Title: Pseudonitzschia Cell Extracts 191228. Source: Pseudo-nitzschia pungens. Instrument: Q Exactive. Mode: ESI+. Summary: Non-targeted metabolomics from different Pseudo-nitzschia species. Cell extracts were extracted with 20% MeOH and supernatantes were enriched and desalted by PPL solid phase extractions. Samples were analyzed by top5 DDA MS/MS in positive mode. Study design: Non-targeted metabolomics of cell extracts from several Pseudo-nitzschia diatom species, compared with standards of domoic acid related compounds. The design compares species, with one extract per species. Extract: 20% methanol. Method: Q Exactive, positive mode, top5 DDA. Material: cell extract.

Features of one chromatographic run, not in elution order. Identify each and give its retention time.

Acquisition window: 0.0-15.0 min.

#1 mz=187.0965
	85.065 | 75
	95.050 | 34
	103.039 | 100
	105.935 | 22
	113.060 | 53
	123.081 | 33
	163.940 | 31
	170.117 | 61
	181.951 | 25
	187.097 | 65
Ion formula C9H15O4+; adduct and structure open. Retention time: 2.94 min.
Peaks: 187.097 C9H15O4+ (precursor); 123.081 C8H11O+ loss of CH2O2 + H2O; 113.060 C6H9O2+ loss of C3H6O2; 103.039 C4H7O3+ loss of C5H8O; 95.050 C6H7O+ loss of C3H8O3; 85.065 C5H9O+

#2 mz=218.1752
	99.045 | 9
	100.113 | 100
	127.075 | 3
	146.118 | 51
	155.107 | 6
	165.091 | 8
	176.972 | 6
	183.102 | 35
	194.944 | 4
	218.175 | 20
Likely formula C11H23NO3 ([M+H]+, ion C11H24NO3+). Class: Carboxylic acids and derivatives. Retention time: 3.00 min.
Peaks: 218.175 C11H24NO3+ (precursor); 155.107 C9H15O2+ loss of C2H9NO; 146.118 C7H16NO2+ loss of C4H8O; 100.113 C6H14N+; 99.045 C5H7O2+

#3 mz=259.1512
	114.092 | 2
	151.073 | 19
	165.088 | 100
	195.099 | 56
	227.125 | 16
Likely formula C9H18N6O3 ([M+H]+, ion C9H19N6O3+). Class: Triazines. Retention time: 2.97 min.
Peaks: 227.125 C8H15N6O2+ loss of CH4O; 195.099 C7H11N6O+ loss of C2H8O2; 165.088 C6H9N6+ loss of C3H10O3
Structure candidates for C9H18N6O3 [M+H]+, most likely first: COCNc1nc(NCOC)nc(NCOC)n1 (0.45); COCNc1nc(N)nc(N(COC)COC)n1 (0.24); not listed (0.31)

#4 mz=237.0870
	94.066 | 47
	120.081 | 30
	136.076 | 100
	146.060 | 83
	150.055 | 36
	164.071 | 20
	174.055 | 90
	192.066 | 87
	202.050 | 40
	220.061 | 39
Level 2: Formylkynurenine | C11H12N2O4 | [M+H]+ | NC(CC(=O)c1ccccc1NC=O)C(=O)O. Compound class: Organic oxygen compounds > Organooxygen compounds. Retention time: 1.70 min.
Peaks: 220.061 C11H10NO4+ loss of NH3; 202.050 C11H8NO3+ loss of H2O + NH3; 192.066 C10H10NO3+ loss of CH3NO; 174.055 C10H8NO2+ loss of CH5NO2; 164.071 C9H10NO2+ (piece *CC(=O)c1ccccc1NC=O); 150.055 C8H8NO2+ (piece *C(=O)c1ccccc1NC=O); 146.060 C9H8NO+ loss of C2H5NO3; 136.076 C8H10NO+; 94.066 C6H8N+

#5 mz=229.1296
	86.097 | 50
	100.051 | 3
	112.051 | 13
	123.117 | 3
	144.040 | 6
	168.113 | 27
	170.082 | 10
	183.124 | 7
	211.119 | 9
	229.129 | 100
Likely formula C9H16N4O3 ([M+H]+, ion C9H17N4O3+). Retention time: 1.13 min.
Peaks: 229.129 C9H17N4O3+ (precursor); 211.119 C9H15N4O2+ loss of H2O; 183.124 C8H15N4O+ loss of CH2O2; 170.082 C8H12NO3+ loss of CH5N3; 168.113 C8H14N3O+ loss of CH3NO2; 144.040 C4H6N3O3+ loss of C5H11N; 112.051 C4H6N3O+; 100.051 C3H6N3O+; 86.097 C5H12N+

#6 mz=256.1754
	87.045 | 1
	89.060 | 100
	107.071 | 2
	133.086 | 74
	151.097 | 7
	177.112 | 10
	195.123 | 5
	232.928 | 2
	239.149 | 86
[M+NH4]+ of C10H22O6: pentaethylene glycol, OCCOCCOCCOCCOCCO. Class: Organooxygen compounds. Retention time: 2.29 min.
Peaks: 239.149 C10H23O6+ loss of NH3; 195.123 C8H19O5+ (piece *OCCOCCOCCOCCO); 177.112 C8H17O4+ (piece *CCOCCOCCOCCO); 151.097 C6H15O4+ (piece *OCCOCCOCCO); 133.086 C6H13O3+ (piece *CCOCCOCCO); 89.060 C4H9O2+ (piece *CCOCCO)
Structure candidates for C10H22O6 [M+NH4]+, most likely first: pentaethylene glycol, OCCOCCOCCOCCOCCO (0.91); not listed (0.09)

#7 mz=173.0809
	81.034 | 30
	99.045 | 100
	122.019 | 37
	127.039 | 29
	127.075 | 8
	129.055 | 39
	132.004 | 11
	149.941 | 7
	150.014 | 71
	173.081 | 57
Ion formula C8H13O4+; adduct and structure open. Retention time: 2.30 min.
Peaks: 173.081 C8H13O4+ (precursor); 129.055 C6H9O3+ loss of C2H4O; 127.075 C7H11O2+ loss of CH2O2; 127.039 C6H7O3+ loss of C2H6O; 99.045 C5H7O2+ loss of C3H6O2; 81.034 C5H5O+ loss of C3H8O3

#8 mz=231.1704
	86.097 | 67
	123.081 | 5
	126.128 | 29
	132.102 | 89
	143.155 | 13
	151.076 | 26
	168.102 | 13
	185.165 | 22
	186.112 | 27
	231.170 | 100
Likely formula C11H22N2O3 ([M+H]+, ion C11H23N2O3+). Class: Carboxylic acids and derivatives. Retention time: 2.74 min.
Peaks: 231.170 C11H23N2O3+ (precursor); 186.112 C9H16NO3+ loss of C2H7N; 185.165 C10H21N2O+ loss of CH2O2; 168.102 C9H14NO2+ loss of C2H9NO; 143.155 C8H19N2+ loss of C3H4O3; 132.102 C6H14NO2+ loss of C5H9NO; 126.128 C8H16N+; 123.081 C8H11O+; 86.097 C5H12N+
Structure candidates for C11H22N2O3 [M+H]+, most likely first: Valylleucine, CC(C)CC(NC(=O)C(N)C(C)C)C(=O)O (0.24); ValylIsoleucine, CCC(C)C(NC(=O)C(N)C(C)C)C(=O)O (0.17); not listed (0.59)

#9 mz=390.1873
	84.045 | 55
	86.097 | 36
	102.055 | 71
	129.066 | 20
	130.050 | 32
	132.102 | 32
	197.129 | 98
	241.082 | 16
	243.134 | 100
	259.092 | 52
Likely formula C16H27N3O8 ([M+H]+, ion C16H28N3O8+). Retention time: 2.59 min.
Peaks: 259.092 C10H15N2O6+; 243.134 C11H19N2O4+; 241.082 C10H13N2O5+; 197.129 C10H17N2O2+; 132.102 C6H14NO2+; 130.050 C5H8NO3+; 129.066 C5H9N2O2+; 102.055 C4H8NO2+; 86.097 C5H12N+; 84.045 C4H6NO+

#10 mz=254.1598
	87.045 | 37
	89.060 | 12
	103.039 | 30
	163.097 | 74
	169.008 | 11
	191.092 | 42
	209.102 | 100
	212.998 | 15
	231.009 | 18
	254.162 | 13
Likely formula C10H20O6 ([M+NH4]+, ion C10H24NO6+). Retention time: 1.47 min.
Peaks: 254.162 C10H24NO6+ (precursor); 209.102 C8H17O6+ loss of C2H7N; 191.092 C8H15O5+ loss of C2H9NO; 163.097 C7H15O4+ loss of C3H9NO2; 103.039 C4H7O3+; 89.060 C4H9O2+; 87.045 C4H7O2+
Structure candidates for C10H20O6 [M+NH4]+, most likely first: ethyl 2-[2-[2-(2-hydroxyethoxy)ethoxy]ethoxy]acetate, CCOC(=O)COCCOCCOCCO (0.23); not listed (0.77)

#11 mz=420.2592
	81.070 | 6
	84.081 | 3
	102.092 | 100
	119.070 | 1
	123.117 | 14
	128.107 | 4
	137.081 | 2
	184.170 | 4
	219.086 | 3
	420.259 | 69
Formula only (level 4): ion C20H38NO8+; adduct uncertain. Retention time: 2.51 min.
Peaks: 420.259 C20H38NO8+ (precursor); 123.117 C9H15+; 81.070 C6H9+

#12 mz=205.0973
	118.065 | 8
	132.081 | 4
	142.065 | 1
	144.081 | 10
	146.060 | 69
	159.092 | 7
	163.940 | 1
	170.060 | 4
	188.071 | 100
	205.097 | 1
Tryptophan, C11H12N2O2, [M+H]+, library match (level 2). SMILES NC(Cc1c[nH]c2ccccc12)C(=O)O The isomer O=C(O)CNCc1c[nH]c2ccccc12 fits about as well. Class: Indoles and derivatives. Retention time: 2.55 min.
Peaks: 205.097 C11H13N2O2+ (precursor); 188.071 C11H10NO2+ loss of NH3; 170.060 C11H8NO+ loss of H2O + NH3; 159.092 C10H11N2+ loss of CH2O2; 146.060 C9H8NO+ loss of C2H5NO; 144.081 C10H10N+ loss of CH3NO2; 142.065 C10H8N+ loss of CH5NO2; 132.081 C9H10N+ loss of C2H3NO2; 118.065 C8H8N+ loss of C3H5NO2

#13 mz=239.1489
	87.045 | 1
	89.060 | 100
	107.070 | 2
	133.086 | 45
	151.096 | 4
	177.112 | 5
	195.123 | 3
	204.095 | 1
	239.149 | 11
Ion formula C10H23O6+; adduct and structure open. Class: Organooxygen compounds. Retention time: 2.55 min.
Peaks: 239.149 C10H23O6+ (precursor); 177.112 C8H17O4+ loss of C2H6O2; 133.086 C6H13O3+; 89.060 C4H9O2+

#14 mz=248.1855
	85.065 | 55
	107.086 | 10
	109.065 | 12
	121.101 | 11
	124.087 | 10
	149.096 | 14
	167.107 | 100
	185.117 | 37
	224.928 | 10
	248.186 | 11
Likely formula C12H22O4 ([M+NH4]+, ion C12H26NO4+). Retention time: 2.88 min.
Peaks: 248.186 C12H26NO4+ (precursor); 185.117 C10H17O3+ loss of C2H9NO; 167.107 C10H15O2+ loss of C2H11NO2; 149.096 C10H13O+ loss of C2H13NO3; 121.101 C9H13+; 109.065 C7H9O+; 107.086 C8H11+; 85.065 C5H9O+

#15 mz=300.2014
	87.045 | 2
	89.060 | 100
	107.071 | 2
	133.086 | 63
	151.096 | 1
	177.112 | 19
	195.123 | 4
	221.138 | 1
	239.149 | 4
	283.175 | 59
[M+NH4]+ of C12H26O7: Hexaethylene glycol, OCCOCCOCCOCCOCCOCCO. Class: Organooxygen compounds. Retention time: 2.87 min.
Peaks: 283.175 C12H27O7+ loss of NH3; 133.086 C6H13O3+ (piece *CCOCCOCCO); 89.060 C4H9O2+ (piece *CCOCCO)
Structure candidates for C12H26O7 [M+NH4]+, most likely first: Hexaethylene glycol, OCCOCCOCCOCCOCCOCCO (0.95); not listed (0.05)

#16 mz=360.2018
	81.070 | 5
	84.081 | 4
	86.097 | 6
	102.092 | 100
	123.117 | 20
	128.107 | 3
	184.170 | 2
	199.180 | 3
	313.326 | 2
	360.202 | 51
Likely formula C17H29NO7 ([M+H]+, ion C17H30NO7+). Retention time: 2.60 min.
Peaks: 360.202 C17H30NO7+ (precursor); 123.117 C9H15+; 102.092 C5H12NO+; 86.097 C5H12N+; 84.081 C5H10N+; 81.070 C6H9+
Structure candidates for C17H29NO7 [M+H]+, most likely first: CC1(C)CC(OC(=O)CC(CC(=O)O)C(=O)O)CC(C)(C)N1CCO (in silico) (0.13); not listed (0.87)

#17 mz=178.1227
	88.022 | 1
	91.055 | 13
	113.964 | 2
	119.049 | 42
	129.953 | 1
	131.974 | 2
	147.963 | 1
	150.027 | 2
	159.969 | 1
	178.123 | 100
Ion formula C11H16NO+; adduct and structure open. Retention time: 1.18 min.
Peaks: 178.123 C11H16NO+ (precursor); 119.049 C8H7O+ loss of C3H9N; 91.055 C7H7+ loss of C4H9NO
Structure candidates for C11H16NO [M]+, most likely first: trimethyl(phenacyl)azanium, C[N+](C)(C)CC(=O)c1ccccc1 (0.51); not listed (0.49)

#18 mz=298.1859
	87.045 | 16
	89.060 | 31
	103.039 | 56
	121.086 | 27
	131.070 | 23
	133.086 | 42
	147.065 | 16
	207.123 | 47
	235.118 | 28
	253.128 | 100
Likely formula C12H24O7 ([M+NH4]+, ion C12H28NO7+). Class: Carboxylic acids and derivatives. Retention time: 2.45 min.
Peaks: 253.128 C10H21O7+ loss of C2H7N; 235.118 C10H19O6+ loss of C2H9NO; 207.123 C9H19O5+ loss of C3H9NO2; 147.065 C6H11O4+; 133.086 C6H13O3+; 131.070 C6H11O3+; 121.086 C5H13O3+; 103.039 C4H7O3+; 89.060 C4H9O2+; 87.045 C4H7O2+
Structure candidates for C12H24O7 [M+NH4]+, most likely first: CCOC(=O)COCCOCCOCCOCCO (0.48); not listed (0.52)

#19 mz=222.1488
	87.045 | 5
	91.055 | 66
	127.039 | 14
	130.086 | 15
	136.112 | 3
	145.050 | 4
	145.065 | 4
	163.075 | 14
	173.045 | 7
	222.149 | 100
Ion formula C13H20NO2+; adduct and structure open. Retention time: 2.49 min.
Peaks: 222.149 C13H20NO2+ (precursor); 163.075 C10H11O2+ loss of C3H9N; 145.065 C10H9O+ loss of C3H11NO; 136.112 C9H14N+ loss of C4H6O2; 130.086 C6H12NO2+ loss of C7H8; 91.055 C7H7+; 87.045 C4H7O2+
